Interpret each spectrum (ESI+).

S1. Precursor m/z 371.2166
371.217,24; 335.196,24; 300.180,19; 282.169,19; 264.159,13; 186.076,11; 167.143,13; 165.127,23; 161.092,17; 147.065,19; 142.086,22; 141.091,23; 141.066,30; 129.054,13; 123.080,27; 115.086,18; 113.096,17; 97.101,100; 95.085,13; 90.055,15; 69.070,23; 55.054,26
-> Level 4: C18H30N2O6 | [M+H]+. RT = 473 s.
Peak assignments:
  371.217: C18H31N2O6+ precursor
  335.196: C18H27N2O4+ (loss of 2 H2O)
  300.180: C15H26NO5+ (loss of C3H5NO)
  282.169: C15H24NO4+ (loss of C3H7NO2)
  264.159: C15H22NO3+
  186.076: C8H12NO4+
  167.143: C11H19O+
  165.127: C11H17O+
  161.092: C6H13N2O3+
  147.065: C6H11O4+
  142.086: C7H12NO2+
  141.091: C8H13O2+
  141.066: C6H9N2O2+
  129.054: C6H9O3+
  123.080: C8H11O+
  115.086: C5H11N2O+
  113.096: C7H13O+
  97.101: C7H13+
  95.085: C7H11+
  90.055: C3H8NO2+
  69.070: C5H9+
  55.054: C4H7+

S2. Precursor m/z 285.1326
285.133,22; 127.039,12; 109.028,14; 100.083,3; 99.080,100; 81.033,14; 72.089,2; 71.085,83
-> Ion formula probably C14H21O6+. Estimated probability 0.82. RT = 469 s.
Peak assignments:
  285.133: C14H21O6+ precursor
  127.039: C6H7O3+
  109.028: C6H5O2+
  99.080: C6H11O+
  81.033: C5H5O+
  71.085: C5H11+

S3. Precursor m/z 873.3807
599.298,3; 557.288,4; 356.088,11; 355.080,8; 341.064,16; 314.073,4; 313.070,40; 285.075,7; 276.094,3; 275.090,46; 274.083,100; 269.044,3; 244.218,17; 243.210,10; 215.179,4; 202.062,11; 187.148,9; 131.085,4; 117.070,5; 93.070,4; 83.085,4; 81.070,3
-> Unassigned. RT = 473 s

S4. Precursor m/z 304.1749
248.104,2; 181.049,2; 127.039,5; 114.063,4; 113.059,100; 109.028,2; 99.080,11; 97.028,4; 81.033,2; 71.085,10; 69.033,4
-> Ion C14H26NO6+, likely [M+NH4]+ of C14H22O6; structure open. Estimated probability 0.96. RT = 474 s.
Peak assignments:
  127.039: C6H7O3+
  113.059: C6H9O2+
  99.080: C6H11O+
  97.028: C5H5O2+
  71.085: C5H11+
  69.033: C4H5O+
Structure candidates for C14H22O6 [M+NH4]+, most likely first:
  24% C=C(C)C(=O)OCCOCCOCCOC(=O)C(=C)C
  76% not listed

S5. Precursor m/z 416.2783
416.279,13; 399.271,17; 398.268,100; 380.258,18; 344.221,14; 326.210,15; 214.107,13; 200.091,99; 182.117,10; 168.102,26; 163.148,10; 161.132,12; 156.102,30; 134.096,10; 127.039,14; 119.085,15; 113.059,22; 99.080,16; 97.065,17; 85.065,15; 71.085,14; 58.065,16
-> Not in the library, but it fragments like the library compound (CCC(C)c1c(O)c(C(=O)C2C3C(C)CC(C)CC3C=CC2C2(C)OC2C)c(O)n1C) offset by -14.0157 = -CH2. So [M+H]+ of C25H37NO4. Treat the relationship as a lead only. RT = 474 s.
Peak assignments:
  416.279: C25H38NO4+ precursor
  398.268: C25H36NO3+ (loss of H2O)
  380.258: C25H34NO2+ (loss of 2 H2O)
  344.221: C21H30NO3+ (loss of C4H8O)
  326.210: C21H28NO2+ (loss of C4H10O2)
  214.107: C10H16NO4+
  200.091: C9H14NO4+
  182.117: C10H16NO2+
  168.102: C9H14NO2+
  163.148: C12H19+
  161.132: C12H17+
  156.102: C8H14NO2+
  119.085: C9H11+
  97.065: C6H9O+

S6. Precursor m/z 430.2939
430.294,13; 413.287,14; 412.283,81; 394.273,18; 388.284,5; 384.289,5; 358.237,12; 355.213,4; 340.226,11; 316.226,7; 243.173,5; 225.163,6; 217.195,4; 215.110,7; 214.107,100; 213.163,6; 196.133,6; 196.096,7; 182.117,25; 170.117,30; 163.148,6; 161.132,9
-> C26H39NO4, [M+H]+, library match (level 2). SMILES CCC(C)c1c(O)c(C(=O)C2C3C(C)CC(C)CC3C=CC2C2(C)OC2C)c(O)n1C. RT = 470 s.
Peak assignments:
  430.294: C26H40NO4+ precursor
  412.283: C26H38NO3+ (loss of H2O)
  394.273: C26H36NO2+ (loss of 2 H2O)
  388.284: C24H38NO3+ (loss of C2H2O)
  384.289: C25H38NO2+ (loss of CH2O2)
  358.237: C22H32NO3+ from *C1C=CC2CC(C)CC(C)C2C1C(=O)c1c(O)c(C(C)CC)n(C)c1O
  340.226: C22H30NO2+ (loss of C4H10O2)
  316.226: C20H30NO2+
  243.173: C17H23O+
  225.163: C17H21+
  217.195: C16H25+
  214.107: C10H16NO4+
  213.163: C16H21+
  196.133: C11H18NO2+
  196.096: C10H14NO3+ from *C(=O)c1c(O)c(C(C)CC)n(C)c1O
  182.117: C10H16NO2+
  170.117: C9H16NO2+ from *c1c(O)c(C(C)CC)n(C)c1O
  163.148: C12H19+
  161.132: C12H17+

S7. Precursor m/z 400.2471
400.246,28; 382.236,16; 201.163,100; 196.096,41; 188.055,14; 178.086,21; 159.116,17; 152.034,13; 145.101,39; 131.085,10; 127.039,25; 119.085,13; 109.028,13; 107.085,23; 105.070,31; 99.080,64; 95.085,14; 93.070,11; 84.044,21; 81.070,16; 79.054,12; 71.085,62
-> C24H33NO4, [M+H]+: Altersetin or an isomer (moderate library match). CC=CC=CC1C=CC2CC(C)CCC2C1(C)C(O)=C1C(=O)C(C(C)O)N=C1O Alternative with the same formula: CC=CC=CC1C=CC2CC(C)CCC2C1(C)C(=O)c1c(O)[nH]c(C(C)O)c1O. (Pyrrolines). RT = 472 s.
Peak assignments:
  400.246: C24H34NO4+ precursor
  382.236: C24H32NO3+ (loss of H2O)
  201.163: C15H21+
  196.096: C10H14NO3+
  178.086: C10H12NO2+
  159.116: C12H15+
  152.034: C7H6NO3+
  145.101: C11H13+
  131.085: C10H11+
  119.085: C9H11+
  107.085: C8H11+
  105.070: C8H9+
  95.085: C7H11+
  93.070: C7H9+
  84.044: C4H6NO+
  81.070: C6H9+
  79.054: C6H7+

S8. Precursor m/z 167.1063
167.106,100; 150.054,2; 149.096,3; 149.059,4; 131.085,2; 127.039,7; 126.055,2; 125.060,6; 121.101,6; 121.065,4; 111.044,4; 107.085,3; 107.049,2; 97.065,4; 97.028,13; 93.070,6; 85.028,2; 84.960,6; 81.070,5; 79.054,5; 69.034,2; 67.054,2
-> The ion is C10H15O2+. Estimated probability 1.00. RT = 469 s.
Peak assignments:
  167.106: C10H15O2+ precursor
  149.096: C10H13O+ (loss of H2O)
  131.085: C10H11+ (loss of 2 H2O)
  125.060: C7H9O2+ (loss of C3H6)
  121.101: C9H13+ (loss of CH2O2)
  121.065: C8H9O+ (loss of C2H6O)
  111.044: C6H7O2+ (loss of C4H8)
  107.085: C8H11+ (loss of C2H4O2)
  107.049: C7H7O+ (loss of C3H8O)
  97.065: C6H9O+ (loss of C4H6O)
  97.028: C5H5O2+ (loss of C5H10)
  93.070: C7H9+ (loss of C3H6O2)
  85.028: C4H5O2+ (loss of C6H10)
  81.070: C6H9+ (loss of C4H6O2)
  79.054: C6H7+ (loss of C4H8O2)
  69.034: C4H5O+ (loss of C6H10O)
  67.054: C5H7+

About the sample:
Organism or sample type: Alternaria
Acquired on: Q Exactive
Study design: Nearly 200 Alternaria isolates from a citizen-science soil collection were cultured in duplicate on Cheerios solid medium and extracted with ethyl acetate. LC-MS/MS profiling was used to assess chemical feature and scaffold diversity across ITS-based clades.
Time: 3 weeks
Method: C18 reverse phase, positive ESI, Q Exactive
Extract: ethyl acetate
Material: fungal culture extract
Project: Chemical and Genetic Fungal Diversity
